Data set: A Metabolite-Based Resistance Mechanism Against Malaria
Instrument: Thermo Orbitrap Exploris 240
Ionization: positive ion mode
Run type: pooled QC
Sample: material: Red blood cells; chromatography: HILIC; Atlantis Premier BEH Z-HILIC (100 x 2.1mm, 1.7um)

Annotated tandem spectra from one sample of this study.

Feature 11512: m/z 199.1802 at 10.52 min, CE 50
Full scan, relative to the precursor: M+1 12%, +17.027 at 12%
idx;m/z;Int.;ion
1;53.9290;18;
2;60.0804;22;C3H10N+ loss of C8H13NO
3;72.0442;25;C3H6NO+ loss of C8H17N
4;74.0965;100;C4H12N+ loss of C7H11NO
5;95.0606;34;C5H7N2+ loss of C6H16O
6;96.0633;30;
7;100.0759;25;C5H10NO+ loss of C6H13N
8;107.0499;21;C7H7O+ loss of C4H16N2
Assignment: C11H23N2O+; most likely C11H22N2O as [M+H]+. No structure assigned.

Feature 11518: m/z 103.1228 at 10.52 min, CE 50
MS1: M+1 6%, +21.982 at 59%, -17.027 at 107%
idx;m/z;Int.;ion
1;58.0651;100;C3H8N+ loss of C2H7N
2;60.9791;22;
3;86.0963;100;C5H12N+ loss of NH3
4;95.0687;23;
5;103.1229;38;C5H15N2+ (precursor)
Assignment: C5H15N2+; most likely C5H14N2 as [M+H]+. No structure assigned.
Possible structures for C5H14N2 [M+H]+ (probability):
Dimethylaminopropylamine, CN(C)CCCN, p=0.35
none of these, p=0.65

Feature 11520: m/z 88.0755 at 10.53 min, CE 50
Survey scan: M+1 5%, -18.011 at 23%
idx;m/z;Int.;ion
1;43.0178;18;C2H3O+ loss of C2H7N
2;43.0652;6;
3;49.8981;6;
4;50.9363;7;
5;70.0649;39;C4H8N+ loss of H2O
6;88.0755;100;C4H10NO+ (precursor)
Assignment: The ion is C4H10NO+. May be an in-source fragment.
